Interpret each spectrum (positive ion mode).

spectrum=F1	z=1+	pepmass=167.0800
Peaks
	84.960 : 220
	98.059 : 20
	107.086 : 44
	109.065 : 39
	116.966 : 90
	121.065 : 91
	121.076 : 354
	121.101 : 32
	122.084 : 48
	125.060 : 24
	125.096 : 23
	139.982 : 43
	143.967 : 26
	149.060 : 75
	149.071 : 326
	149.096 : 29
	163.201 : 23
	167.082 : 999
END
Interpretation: C8H11N2O2+; most likely C8H10N2O2 as [M+H]+. No structure assigned. Retention 1.3 min.
Assigned peaks: 167.082 = precursor; 149.071 = C8H9N2O+ loss of H2O; 125.060 = C7H9O2+ loss of CH2N2; 122.084 = C7H10N2+•; 121.076 = C7H9N2+ loss of CH2O2; 109.065 = C7H9O+ loss of CH2N2O; 98.059 = C5H8NO+ loss of C3H3NO

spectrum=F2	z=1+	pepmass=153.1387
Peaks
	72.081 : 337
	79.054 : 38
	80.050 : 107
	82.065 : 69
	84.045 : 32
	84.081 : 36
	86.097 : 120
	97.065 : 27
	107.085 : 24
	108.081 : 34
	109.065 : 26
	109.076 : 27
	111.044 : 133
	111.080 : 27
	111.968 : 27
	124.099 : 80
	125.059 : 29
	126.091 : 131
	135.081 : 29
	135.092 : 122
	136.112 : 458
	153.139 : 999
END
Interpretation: Ion formula C9H17N2+; adduct and structure open. Retention 1.3 min.
Assigned peaks: 153.139 = precursor; 136.112 = C9H14N+ loss of NH3; 109.076 = C6H9N2+ loss of C3H8; 108.081 = C7H10N+ loss of C2H7N; 107.085 = C8H11+ loss of CH6N2; 86.097 = C5H12N+ loss of C4H5N; 84.081 = C5H10N+ loss of C4H7N; 82.065 = C5H8N+ loss of C4H9N; 80.050 = C5H6N+ loss of C4H11N; 79.054 = C6H7+ loss of C3H10N2; 72.081 = C4H10N+ loss of C5H7N

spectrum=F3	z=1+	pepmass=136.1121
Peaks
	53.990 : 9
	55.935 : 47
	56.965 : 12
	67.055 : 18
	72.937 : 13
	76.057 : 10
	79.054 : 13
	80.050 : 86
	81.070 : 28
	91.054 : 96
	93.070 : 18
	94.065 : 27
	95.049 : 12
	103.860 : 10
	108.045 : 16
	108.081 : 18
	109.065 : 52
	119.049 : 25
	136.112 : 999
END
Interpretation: Ion formula C9H14N+; adduct and structure open. Retention 1.3 min.
Assigned peaks: 136.112 = precursor; 108.081 = C7H10N+ loss of C2H4; 94.065 = C6H8N+ loss of C3H6; 93.070 = C7H9+ loss of C2H5N; 91.054 = C7H7+ loss of C2H7N; 81.070 = C6H9+ loss of C3H5N; 80.050 = C5H6N+ loss of C4H8; 79.054 = C6H7+ loss of C3H7N; 67.055 = C5H7+ loss of C4H7N

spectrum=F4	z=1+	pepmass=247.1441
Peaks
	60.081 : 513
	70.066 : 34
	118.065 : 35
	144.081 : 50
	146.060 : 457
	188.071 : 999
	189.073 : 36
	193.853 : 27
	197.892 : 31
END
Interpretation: Ion formula C14H19N2O2+; adduct and structure open. Retention 1.3 min.
Assigned peaks: 188.071 = C11H10NO2+ loss of C3H9N; 146.060 = C9H8NO+; 144.081 = C10H10N+; 60.081 = C3H10N+

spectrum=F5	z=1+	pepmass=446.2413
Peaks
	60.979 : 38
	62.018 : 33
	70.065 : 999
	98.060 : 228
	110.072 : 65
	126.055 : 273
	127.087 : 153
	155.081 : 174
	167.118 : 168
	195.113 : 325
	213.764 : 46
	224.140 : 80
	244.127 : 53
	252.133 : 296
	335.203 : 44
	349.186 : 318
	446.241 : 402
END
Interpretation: C22H32N5O5+; most likely C22H31N5O5 as [M+H]+. No structure assigned. Retention 1.2 min.
Assigned peaks: 446.241 = precursor; 349.186 = C17H25N4O4+ loss of C5H7NO; 252.133 = C12H18N3O3+; 224.140 = C11H18N3O2+; 195.113 = C10H15N2O2+; 167.118 = C9H15N2O+; 155.081 = C7H11N2O2+; 127.087 = C6H11N2O+; 126.055 = C6H8NO2+; 110.072 = C5H8N3+; 98.060 = C5H8NO+; 70.065 = C4H8N+
Structure candidates for C22H31N5O5 [M+H]+, most likely first: 0.20 O=C1NCC(=O)N2CCCC2C(=O)N2CCCC2C(=O)N2CCCC2C(=O)N2CCCC12 (in silico); 0.80 other

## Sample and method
Organism or sample type: Homo sapiens
Mass spectrometer: Q Exactive
Sample metadata: material: saliva; extract: 80% methanol; time: 12:00 h
Title: SEED - Saliva Dataset
